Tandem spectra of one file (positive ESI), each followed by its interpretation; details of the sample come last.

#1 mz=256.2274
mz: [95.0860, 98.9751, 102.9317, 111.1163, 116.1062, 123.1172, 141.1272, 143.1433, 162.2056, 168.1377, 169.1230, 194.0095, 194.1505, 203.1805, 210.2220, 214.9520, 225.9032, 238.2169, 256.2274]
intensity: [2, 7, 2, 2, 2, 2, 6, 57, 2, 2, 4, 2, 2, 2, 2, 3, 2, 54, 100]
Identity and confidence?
Ion C15H30NO2+, likely [M+H]+ of C15H29NO2; structure open. Confidence 0.85. Eluted at 241 s.
Peak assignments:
- m/z 95.0860 C7H11+
- m/z 123.1172 C9H15+
- m/z 141.1272 C9H17O+
- m/z 143.1433 C9H19O+
- m/z 168.1377 C10H18NO+
- m/z 169.1230 C10H17O2+
- m/z 210.2220 C14H28N+
- m/z 238.2169 C15H28NO+
- m/z 256.2274 C15H30NO2+ (precursor)

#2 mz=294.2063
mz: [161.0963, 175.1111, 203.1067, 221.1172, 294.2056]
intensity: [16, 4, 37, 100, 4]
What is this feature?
Ion C17H28NO3+, likely [M+NH4]+ of C17H24O3; structure open. Likely class: Benzene and substituted derivatives. Confidence 0.81. Eluted at 318 s.
Peak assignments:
- m/z 161.0963 C11H13O+
- m/z 221.1172 C13H17O3+
- m/z 294.2056 C17H28NO3+ (precursor)

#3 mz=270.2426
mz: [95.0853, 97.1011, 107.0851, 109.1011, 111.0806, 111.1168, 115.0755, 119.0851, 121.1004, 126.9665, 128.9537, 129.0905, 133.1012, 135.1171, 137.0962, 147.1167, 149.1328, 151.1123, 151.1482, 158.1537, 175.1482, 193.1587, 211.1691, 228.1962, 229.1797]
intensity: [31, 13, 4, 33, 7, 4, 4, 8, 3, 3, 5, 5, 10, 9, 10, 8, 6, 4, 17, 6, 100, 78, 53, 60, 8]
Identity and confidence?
Composition C16H32NO2+; not identified further. Confidence 0.99. Eluted at 590 s.
Peak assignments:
- m/z 95.0853 C7H11+
- m/z 97.1011 C7H13+
- m/z 107.0851 C8H11+
- m/z 109.1011 C8H13+
- m/z 111.0806 C7H11O+
- m/z 119.0851 C9H11+
- m/z 129.0905 C7H13O2+
- m/z 133.1012 C10H13+
- m/z 135.1171 C10H15+
- m/z 137.0962 C9H13O+
- m/z 147.1167 C11H15+
- m/z 151.1482 C11H19+
- m/z 158.1537 C9H20NO+
- m/z 175.1482 C13H19+
- m/z 193.1587 C13H21O+
- m/z 211.1691 C13H23O2+
- m/z 228.1962 C13H26NO2+

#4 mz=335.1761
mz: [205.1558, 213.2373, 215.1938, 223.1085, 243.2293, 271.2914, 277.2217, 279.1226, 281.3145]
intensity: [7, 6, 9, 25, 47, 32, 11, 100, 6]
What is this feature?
No confident match or formula. Eluted at 733 s.

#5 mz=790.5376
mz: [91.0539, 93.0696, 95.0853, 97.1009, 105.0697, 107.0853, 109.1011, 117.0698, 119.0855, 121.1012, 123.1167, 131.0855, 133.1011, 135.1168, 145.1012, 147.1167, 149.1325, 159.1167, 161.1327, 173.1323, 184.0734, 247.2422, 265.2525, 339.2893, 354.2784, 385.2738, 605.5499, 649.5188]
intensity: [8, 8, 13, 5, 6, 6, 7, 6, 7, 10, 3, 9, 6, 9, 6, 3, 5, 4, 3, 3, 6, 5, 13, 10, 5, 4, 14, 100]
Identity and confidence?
Composition C45H77NO8P+; not identified further. Likely class: Glycerophospholipids. Confidence 1.00. Eluted at 1134 s.
Peak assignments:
- m/z 91.0539 C7H7+
- m/z 93.0696 C7H9+
- m/z 95.0853 C7H11+
- m/z 97.1009 C7H13+
- m/z 105.0697 C8H9+
- m/z 107.0853 C8H11+
- m/z 109.1011 C8H13+
- m/z 117.0698 C9H9+
- m/z 119.0855 C9H11+
- m/z 121.1012 C9H13+
- m/z 131.0855 C10H11+
- m/z 133.1011 C10H13+
- m/z 135.1168 C10H15+
- m/z 145.1012 C11H13+
- m/z 149.1325 C11H17+
- m/z 159.1167 C12H15+
- m/z 184.0734 C5H15NO4P+
- m/z 247.2422 C18H31+
- m/z 265.2525 C18H33O+
- m/z 339.2893 C21H39O3+
- m/z 385.2738 C25H37O3+
- m/z 605.5499 C39H73O4+
- m/z 649.5188 C43H69O4+

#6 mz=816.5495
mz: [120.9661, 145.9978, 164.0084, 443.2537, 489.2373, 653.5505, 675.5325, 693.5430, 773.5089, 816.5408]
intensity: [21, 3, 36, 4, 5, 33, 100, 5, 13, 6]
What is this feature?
Lipid PE 40:5 (C45H80NO8P, [M+Na]+); chains and positions are not fixed. Confidence 0.93. Eluted at 1298 s.
Peak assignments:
- m/z 164.0084 C2H8NNaO4P+
- m/z 489.2373 C25H39NaO6P+
- m/z 773.5089 C43H75NaO8P+

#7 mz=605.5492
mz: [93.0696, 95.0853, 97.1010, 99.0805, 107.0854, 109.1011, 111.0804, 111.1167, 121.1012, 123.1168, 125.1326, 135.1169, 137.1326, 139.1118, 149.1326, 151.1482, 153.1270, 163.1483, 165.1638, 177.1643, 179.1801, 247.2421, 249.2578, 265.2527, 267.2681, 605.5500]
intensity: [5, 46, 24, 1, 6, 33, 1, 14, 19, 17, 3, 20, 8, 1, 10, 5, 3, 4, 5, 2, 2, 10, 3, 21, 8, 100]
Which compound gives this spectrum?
Composition C39H73O4+; not identified further. Likely class: Glycerolipids. Confidence 1.00. Eluted at 1333 s.
Peak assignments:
- m/z 93.0696 C7H9+
- m/z 95.0853 C7H11+
- m/z 97.1010 C7H13+
- m/z 107.0854 C8H11+
- m/z 109.1011 C8H13+
- m/z 111.1167 C8H15+
- m/z 121.1012 C9H13+
- m/z 123.1168 C9H15+
- m/z 125.1326 C9H17+
- m/z 135.1169 C10H15+
- m/z 137.1326 C10H17+
- m/z 149.1326 C11H17+
- m/z 151.1482 C11H19+
- m/z 153.1270 C10H17O+
- m/z 163.1483 C12H19+
- m/z 165.1638 C12H21+
- m/z 247.2421 C18H31+
- m/z 249.2578 C18H33+
- m/z 265.2527 C18H33O+
- m/z 267.2681 C18H35O+
- m/z 605.5500 C39H73O4+ (precursor)

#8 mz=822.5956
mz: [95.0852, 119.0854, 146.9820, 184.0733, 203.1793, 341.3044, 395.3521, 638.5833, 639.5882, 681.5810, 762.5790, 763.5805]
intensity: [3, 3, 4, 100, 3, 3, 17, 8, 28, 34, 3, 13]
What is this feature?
Composition C47H85NO8P+; not identified further. Likely class: Glycerophospholipids. Confidence 0.94. Eluted at 1349 s.
Peak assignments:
- m/z 184.0733 C5H15NO4P+
- m/z 395.3521 C25H47O3+
- m/z 681.5810 C45H77O4+

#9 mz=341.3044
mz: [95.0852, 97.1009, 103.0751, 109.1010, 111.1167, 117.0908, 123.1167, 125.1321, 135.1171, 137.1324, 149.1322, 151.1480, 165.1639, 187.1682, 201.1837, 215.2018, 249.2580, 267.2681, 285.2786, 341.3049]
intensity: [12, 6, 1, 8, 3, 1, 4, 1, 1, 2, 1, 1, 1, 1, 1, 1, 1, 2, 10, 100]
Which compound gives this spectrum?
Composition C21H41O3+; not identified further. Likely class: Glycerolipids. Confidence 1.00. Eluted at 1447 s.
Peak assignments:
- m/z 95.0852 C7H11+
- m/z 97.1009 C7H13+
- m/z 103.0751 C5H11O2+
- m/z 109.1010 C8H13+
- m/z 111.1167 C8H15+
- m/z 117.0908 C6H13O2+
- m/z 123.1167 C9H15+
- m/z 125.1321 C9H17+
- m/z 135.1171 C10H15+
- m/z 137.1324 C10H17+
- m/z 149.1322 C11H17+
- m/z 151.1480 C11H19+
- m/z 165.1639 C12H21+
- m/z 187.1682 C11H23O2+
- m/z 249.2580 C18H33+
- m/z 267.2681 C18H35O+
- m/z 285.2786 C18H37O2+
- m/z 341.3049 C21H41O3+ (precursor)

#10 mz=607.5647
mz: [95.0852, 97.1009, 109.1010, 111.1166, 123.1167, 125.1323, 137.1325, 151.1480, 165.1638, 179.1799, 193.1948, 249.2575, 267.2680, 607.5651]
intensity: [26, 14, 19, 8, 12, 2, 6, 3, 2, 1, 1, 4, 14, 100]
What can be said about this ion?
Composition C39H75O4+; not identified further. Likely class: Glycerolipids. Confidence 1.00. Eluted at 1495 s.
Peak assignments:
- m/z 95.0852 C7H11+
- m/z 97.1009 C7H13+
- m/z 109.1010 C8H13+
- m/z 111.1166 C8H15+
- m/z 123.1167 C9H15+
- m/z 125.1323 C9H17+
- m/z 137.1325 C10H17+
- m/z 151.1480 C11H19+
- m/z 165.1638 C12H21+
- m/z 249.2575 C18H33+
- m/z 267.2680 C18H35O+
- m/z 607.5651 C39H75O4+ (precursor)

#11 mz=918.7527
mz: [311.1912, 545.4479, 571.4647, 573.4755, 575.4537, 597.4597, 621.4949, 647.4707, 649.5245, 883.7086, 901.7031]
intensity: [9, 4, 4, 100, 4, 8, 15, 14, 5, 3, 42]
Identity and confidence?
Composition C59H100NO6+; not identified further. Confidence 0.96. Eluted at 1579 s.
Peak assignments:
- m/z 573.4755 C36H63NO4+•
- m/z 621.4949 C37H67NO6+•

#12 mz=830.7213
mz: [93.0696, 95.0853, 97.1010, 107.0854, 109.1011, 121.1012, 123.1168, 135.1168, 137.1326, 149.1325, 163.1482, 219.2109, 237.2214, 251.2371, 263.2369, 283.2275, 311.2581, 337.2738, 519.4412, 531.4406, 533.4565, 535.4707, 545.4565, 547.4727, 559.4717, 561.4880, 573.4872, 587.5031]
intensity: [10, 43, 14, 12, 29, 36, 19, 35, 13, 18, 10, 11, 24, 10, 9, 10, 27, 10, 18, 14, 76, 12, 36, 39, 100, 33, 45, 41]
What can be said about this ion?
Lipid: TG 49:4 (C52H92O6, [M+NH4]+). Sum composition; the individual chains are not resolved. Eluted at 1584 s.
Peak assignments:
- m/z 93.0696 C7H9+
- m/z 95.0853 C7H11+
- m/z 97.1010 C7H13+
- m/z 107.0854 C8H11+
- m/z 109.1011 C8H13+
- m/z 121.1012 C9H13+
- m/z 123.1168 C9H15+
- m/z 135.1168 C10H15+
- m/z 137.1326 C10H17+
- m/z 149.1325 C11H17+
- m/z 163.1482 C12H19+
- m/z 219.2109 C16H27+
- m/z 237.2214 C16H29O+
- m/z 251.2371 C17H31O+
- m/z 263.2369 C18H31O+
- m/z 283.2275 C17H31O3+
- m/z 311.2581 C19H35O3+
- m/z 337.2738 C21H37O3+
- m/z 519.4412 C33H59O4+
- m/z 531.4406 C34H59O4+
- m/z 533.4565 C34H61O4+
- m/z 535.4707 C34H63O4+
- m/z 545.4565 C35H61O4+
- m/z 547.4727 C35H63O4+
- m/z 559.4717 C36H63O4+
- m/z 561.4880 C36H65O4+
- m/z 573.4872 C37H65O4+
- m/z 587.5031 C38H67O4+

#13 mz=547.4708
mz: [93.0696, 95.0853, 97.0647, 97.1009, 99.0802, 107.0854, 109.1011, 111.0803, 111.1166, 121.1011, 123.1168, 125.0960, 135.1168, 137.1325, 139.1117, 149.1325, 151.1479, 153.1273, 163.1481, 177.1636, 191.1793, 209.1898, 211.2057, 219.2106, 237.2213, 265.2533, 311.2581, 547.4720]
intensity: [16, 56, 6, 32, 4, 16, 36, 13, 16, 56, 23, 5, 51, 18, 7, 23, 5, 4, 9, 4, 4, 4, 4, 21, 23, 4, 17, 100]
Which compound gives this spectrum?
Composition C35H63O4+; not identified further. Likely class: Glycerolipids. Confidence 0.97. Eluted at 1601 s.
Peak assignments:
- m/z 93.0696 C7H9+
- m/z 95.0853 C7H11+
- m/z 97.0647 C6H9O+
- m/z 97.1009 C7H13+
- m/z 99.0802 C6H11O+
- m/z 107.0854 C8H11+
- m/z 109.1011 C8H13+
- m/z 111.0803 C7H11O+
- m/z 111.1166 C8H15+
- m/z 121.1011 C9H13+
- m/z 123.1168 C9H15+
- m/z 125.0960 C8H13O+
- m/z 135.1168 C10H15+
- m/z 137.1325 C10H17+
- m/z 139.1117 C9H15O+
- m/z 149.1325 C11H17+
- m/z 151.1479 C11H19+
- m/z 153.1273 C10H17O+
- m/z 163.1481 C12H19+
- m/z 177.1636 C13H21+
- m/z 191.1793 C14H23+
- m/z 209.1898 C14H25O+
- m/z 211.2057 C14H27O+
- m/z 219.2106 C16H27+
- m/z 237.2213 C16H29O+
- m/z 265.2533 C18H33O+
- m/z 311.2581 C19H35O3+
- m/z 547.4720 C35H63O4+ (precursor)

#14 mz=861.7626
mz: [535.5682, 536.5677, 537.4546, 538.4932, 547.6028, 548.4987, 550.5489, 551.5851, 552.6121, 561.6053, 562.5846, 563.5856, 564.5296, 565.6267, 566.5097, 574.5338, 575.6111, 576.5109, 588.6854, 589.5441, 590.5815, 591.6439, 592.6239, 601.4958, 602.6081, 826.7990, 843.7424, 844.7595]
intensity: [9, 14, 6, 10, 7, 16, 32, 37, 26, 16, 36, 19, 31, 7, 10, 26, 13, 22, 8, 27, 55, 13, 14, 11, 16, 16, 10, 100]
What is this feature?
Composition C53H101N2O6+; not identified further. This ion alone may not settle the call. Confidence 0.92. Eluted at 1628 s.
Peak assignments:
- m/z 550.5489 C40H70+•
- m/z 551.5851 C36H75N2O+
- m/z 561.6053 C38H77N2+
- m/z 563.5856 C37H75N2O+
- m/z 565.6267 C39H81O+
- m/z 574.5338 C38H70O3+•
- m/z 575.6111 C40H79O+
- m/z 576.5109 C37H68O4+•
- m/z 589.5441 C38H71NO3+•
- m/z 591.6439 C41H83O+
- m/z 844.7595 C53H100N2O5+•

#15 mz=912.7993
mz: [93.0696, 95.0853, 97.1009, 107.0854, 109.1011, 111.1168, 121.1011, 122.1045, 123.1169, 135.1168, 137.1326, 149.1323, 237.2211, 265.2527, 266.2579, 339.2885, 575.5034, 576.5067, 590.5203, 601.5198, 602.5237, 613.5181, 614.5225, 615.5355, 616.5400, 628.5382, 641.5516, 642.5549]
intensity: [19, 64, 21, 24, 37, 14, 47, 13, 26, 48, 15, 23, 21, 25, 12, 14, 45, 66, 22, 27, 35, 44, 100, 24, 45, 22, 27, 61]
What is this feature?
[M+NH4]+ of TG 55:5, C58H102O6 (rule-based lipid annotation). Eluted at 1646 s.
Peak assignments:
- m/z 93.0696 C7H9+
- m/z 95.0853 C7H11+
- m/z 97.1009 C7H13+
- m/z 107.0854 C8H11+
- m/z 109.1011 C8H13+
- m/z 111.1168 C8H15+
- m/z 121.1011 C9H13+
- m/z 123.1169 C9H15+
- m/z 135.1168 C10H15+
- m/z 137.1326 C10H17+
- m/z 149.1323 C11H17+
- m/z 237.2211 C16H29O+
- m/z 265.2527 C18H33O+
- m/z 339.2885 C21H39O3+
- m/z 575.5034 C37H67O4+
- m/z 601.5198 C39H69O4+
- m/z 602.5237 C39H70O4+•
- m/z 613.5181 C40H69O4+
- m/z 615.5355 C40H71O4+
- m/z 616.5400 C40H72O4+•
- m/z 641.5516 C42H73O4+
- m/z 642.5549 C42H74O4+•

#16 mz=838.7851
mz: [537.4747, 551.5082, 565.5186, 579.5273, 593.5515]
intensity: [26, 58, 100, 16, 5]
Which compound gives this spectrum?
Composition C52H104NO6+; not identified further. Likely class: Glycerolipids. Confidence 0.99. Eluted at 1694 s.
Peak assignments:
- m/z 565.5186 C36H69O4+
- m/z 593.5515 C38H73O4+

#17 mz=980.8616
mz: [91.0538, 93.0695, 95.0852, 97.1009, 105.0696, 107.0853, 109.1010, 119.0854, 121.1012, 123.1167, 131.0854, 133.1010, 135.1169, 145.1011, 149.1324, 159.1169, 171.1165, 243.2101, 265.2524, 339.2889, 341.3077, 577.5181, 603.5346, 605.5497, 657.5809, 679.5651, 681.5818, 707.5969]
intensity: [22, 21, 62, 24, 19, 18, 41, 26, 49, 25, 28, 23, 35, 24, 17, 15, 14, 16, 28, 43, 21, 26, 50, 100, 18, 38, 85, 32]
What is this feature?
Composition C63H114NO6+; not identified further. Confidence 1.00. Eluted at 1698 s.
Peak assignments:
- m/z 91.0538 C7H7+
- m/z 93.0695 C7H9+
- m/z 95.0852 C7H11+
- m/z 97.1009 C7H13+
- m/z 105.0696 C8H9+
- m/z 107.0853 C8H11+
- m/z 109.1010 C8H13+
- m/z 119.0854 C9H11+
- m/z 121.1012 C9H13+
- m/z 123.1167 C9H15+
- m/z 131.0854 C10H11+
- m/z 133.1010 C10H13+
- m/z 135.1169 C10H15+
- m/z 145.1011 C11H13+
- m/z 149.1324 C11H17+
- m/z 159.1169 C12H15+
- m/z 171.1165 C13H15+
- m/z 243.2101 C18H27+
- m/z 265.2524 C18H33O+
- m/z 339.2889 C21H39O3+
- m/z 341.3077 C24H39N+•
- m/z 577.5181 C37H69O4+
- m/z 603.5346 C39H71O4+
- m/z 605.5497 C39H73O4+
- m/z 657.5809 C43H77O4+
- m/z 679.5651 C45H75O4+
- m/z 681.5818 C45H77O4+
- m/z 707.5969 C47H79O4+

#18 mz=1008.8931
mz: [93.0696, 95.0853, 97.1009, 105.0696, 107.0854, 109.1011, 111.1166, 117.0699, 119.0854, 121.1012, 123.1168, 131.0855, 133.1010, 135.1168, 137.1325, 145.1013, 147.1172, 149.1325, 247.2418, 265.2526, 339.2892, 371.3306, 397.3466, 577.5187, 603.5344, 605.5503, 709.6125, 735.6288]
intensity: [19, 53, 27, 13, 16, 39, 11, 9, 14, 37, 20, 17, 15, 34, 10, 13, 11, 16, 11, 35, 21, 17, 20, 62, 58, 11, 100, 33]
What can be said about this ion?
[M+NH4]+ of TG 62:6, C65H114O6 (rule-based lipid annotation). Eluted at 1713 s.
Peak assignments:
- m/z 93.0696 C7H9+
- m/z 95.0853 C7H11+
- m/z 97.1009 C7H13+
- m/z 105.0696 C8H9+
- m/z 107.0854 C8H11+
- m/z 109.1011 C8H13+
- m/z 111.1166 C8H15+
- m/z 117.0699 C9H9+
- m/z 119.0854 C9H11+
- m/z 121.1012 C9H13+
- m/z 123.1168 C9H15+
- m/z 131.0855 C10H11+
- m/z 133.1010 C10H13+
- m/z 135.1168 C10H15+
- m/z 137.1325 C10H17+
- m/z 145.1013 C11H13+
- m/z 147.1172 C11H15+
- m/z 149.1325 C11H17+
- m/z 247.2418 C18H31+
- m/z 265.2526 C18H33O+
- m/z 339.2892 C21H39O3+
- m/z 371.3306 C26H43O+
- m/z 397.3466 C28H45O+
- m/z 577.5187 C37H69O4+
- m/z 603.5344 C39H71O4+
- m/z 605.5503 C39H73O4+
- m/z 709.6125 C47H81O4+
- m/z 735.6288 C49H83O4+

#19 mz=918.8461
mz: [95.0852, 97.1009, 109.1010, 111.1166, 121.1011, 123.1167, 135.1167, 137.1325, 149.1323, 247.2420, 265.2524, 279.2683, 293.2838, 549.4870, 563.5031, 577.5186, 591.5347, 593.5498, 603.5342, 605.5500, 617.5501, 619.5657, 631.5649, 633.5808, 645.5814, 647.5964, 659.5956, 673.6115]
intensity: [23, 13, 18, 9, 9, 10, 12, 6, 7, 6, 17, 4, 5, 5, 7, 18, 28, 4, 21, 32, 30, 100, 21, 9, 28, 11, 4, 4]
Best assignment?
triacylglycerol; TG 55:2; C58H108O6; [M+NH4]+. Eluted at 1715 s.
Peak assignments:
- m/z 95.0852 C7H11+
- m/z 97.1009 C7H13+
- m/z 109.1010 C8H13+
- m/z 111.1166 C8H15+
- m/z 121.1011 C9H13+
- m/z 123.1167 C9H15+
- m/z 135.1167 C10H15+
- m/z 137.1325 C10H17+
- m/z 149.1323 C11H17+
- m/z 247.2420 C18H31+
- m/z 265.2524 C18H33O+
- m/z 279.2683 C19H35O+
- m/z 293.2838 C20H37O+
- m/z 549.4870 C35H65O4+
- m/z 563.5031 C36H67O4+
- m/z 577.5186 C37H69O4+
- m/z 591.5347 C38H71O4+
- m/z 593.5498 C38H73O4+
- m/z 603.5342 C39H71O4+
- m/z 605.5500 C39H73O4+
- m/z 617.5501 C40H73O4+
- m/z 619.5657 C40H75O4+
- m/z 631.5649 C41H75O4+
- m/z 633.5808 C41H77O4+
- m/z 645.5814 C42H77O4+
- m/z 647.5964 C42H79O4+
- m/z 659.5956 C43H79O4+
- m/z 673.6115 C44H81O4+

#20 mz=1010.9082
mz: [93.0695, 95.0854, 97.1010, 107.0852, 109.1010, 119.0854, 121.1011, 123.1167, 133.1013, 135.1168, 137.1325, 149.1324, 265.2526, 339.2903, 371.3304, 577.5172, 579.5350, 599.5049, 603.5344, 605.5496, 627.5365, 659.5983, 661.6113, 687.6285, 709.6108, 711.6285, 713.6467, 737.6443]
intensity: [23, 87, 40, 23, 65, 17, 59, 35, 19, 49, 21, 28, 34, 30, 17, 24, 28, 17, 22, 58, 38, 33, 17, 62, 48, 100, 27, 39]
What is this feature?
Level 3: TG 62:5 | C65H116O6 | [M+NH4]+. Eluted at 1738 s.
Peak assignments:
- m/z 93.0695 C7H9+
- m/z 95.0854 C7H11+
- m/z 97.1010 C7H13+
- m/z 107.0852 C8H11+
- m/z 109.1010 C8H13+
- m/z 119.0854 C9H11+
- m/z 121.1011 C9H13+
- m/z 123.1167 C9H15+
- m/z 133.1013 C10H13+
- m/z 135.1168 C10H15+
- m/z 137.1325 C10H17+
- m/z 149.1324 C11H17+
- m/z 265.2526 C18H33O+
- m/z 339.2903 C21H39O3+
- m/z 371.3304 C26H43O+
- m/z 577.5172 C37H69O4+
- m/z 579.5350 C37H71O4+
- m/z 599.5049 C39H67O4+
- m/z 603.5344 C39H71O4+
- m/z 605.5496 C39H73O4+
- m/z 627.5365 C41H71O4+
- m/z 659.5983 C43H79O4+
- m/z 661.6113 C43H81O4+
- m/z 687.6285 C45H83O4+
- m/z 709.6108 C47H81O4+
- m/z 711.6285 C47H83O4+
- m/z 713.6467 C47H85O4+
- m/z 737.6443 C49H85O4+

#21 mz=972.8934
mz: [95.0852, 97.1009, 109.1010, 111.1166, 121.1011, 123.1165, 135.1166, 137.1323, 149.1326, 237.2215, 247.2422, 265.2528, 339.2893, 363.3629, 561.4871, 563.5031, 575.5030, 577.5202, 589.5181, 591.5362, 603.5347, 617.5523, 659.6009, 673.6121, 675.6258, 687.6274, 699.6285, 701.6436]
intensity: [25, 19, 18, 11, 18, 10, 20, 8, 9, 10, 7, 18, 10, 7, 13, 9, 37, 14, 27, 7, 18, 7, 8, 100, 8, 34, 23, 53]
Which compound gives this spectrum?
Level 3: TG 59:3 | C62H114O6 | [M+NH4]+. Only the total of carbons and double bonds is known. Eluted at 1741 s.
Peak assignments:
- m/z 95.0852 C7H11+
- m/z 97.1009 C7H13+
- m/z 109.1010 C8H13+
- m/z 111.1166 C8H15+
- m/z 121.1011 C9H13+
- m/z 123.1165 C9H15+
- m/z 135.1166 C10H15+
- m/z 137.1323 C10H17+
- m/z 149.1326 C11H17+
- m/z 237.2215 C16H29O+
- m/z 247.2422 C18H31+
- m/z 265.2528 C18H33O+
- m/z 339.2893 C21H39O3+
- m/z 363.3629 C25H47O+
- m/z 561.4871 C36H65O4+
- m/z 563.5031 C36H67O4+
- m/z 575.5030 C37H67O4+
- m/z 577.5202 C37H69O4+
- m/z 589.5181 C38H69O4+
- m/z 591.5362 C38H71O4+
- m/z 603.5347 C39H71O4+
- m/z 617.5523 C40H73O4+
- m/z 673.6121 C44H81O4+
- m/z 675.6258 C44H83O4+
- m/z 687.6274 C45H83O4+
- m/z 699.6285 C46H83O4+
- m/z 701.6436 C46H85O4+

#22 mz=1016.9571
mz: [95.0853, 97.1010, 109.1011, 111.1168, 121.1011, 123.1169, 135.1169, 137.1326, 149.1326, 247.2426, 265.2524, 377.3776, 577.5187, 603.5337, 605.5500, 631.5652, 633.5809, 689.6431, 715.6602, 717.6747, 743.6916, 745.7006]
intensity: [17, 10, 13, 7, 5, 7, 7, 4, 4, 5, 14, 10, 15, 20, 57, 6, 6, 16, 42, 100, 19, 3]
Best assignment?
Level 3: TG 62:2 | C65H122O6 | [M+NH4]+. Eluted at 1810 s.
Peak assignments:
- m/z 95.0853 C7H11+
- m/z 97.1010 C7H13+
- m/z 109.1011 C8H13+
- m/z 111.1168 C8H15+
- m/z 121.1011 C9H13+
- m/z 123.1169 C9H15+
- m/z 135.1169 C10H15+
- m/z 137.1326 C10H17+
- m/z 247.2426 C18H31+
- m/z 265.2524 C18H33O+
- m/z 377.3776 C26H49O+
- m/z 577.5187 C37H69O4+
- m/z 603.5337 C39H71O4+
- m/z 605.5500 C39H73O4+
- m/z 631.5652 C41H75O4+
- m/z 633.5809 C41H77O4+
- m/z 689.6431 C45H85O4+
- m/z 715.6602 C47H87O4+
- m/z 717.6747 C47H89O4+
- m/z 743.6916 C49H91O4+

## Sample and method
Sample origin: Homo sapiens
Mass spectrometer: LTQ Orbitrap Velos
Study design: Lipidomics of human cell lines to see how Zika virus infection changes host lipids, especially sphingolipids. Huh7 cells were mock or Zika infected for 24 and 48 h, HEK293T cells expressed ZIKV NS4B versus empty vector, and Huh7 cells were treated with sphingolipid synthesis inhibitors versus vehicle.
Run details: material: cultured cells (lipid extract); strain: Huh7 cell line; time: 48 h post infection; treatment: mock infection; method: positive ion mode lipidomics, LC-MS/MS
Data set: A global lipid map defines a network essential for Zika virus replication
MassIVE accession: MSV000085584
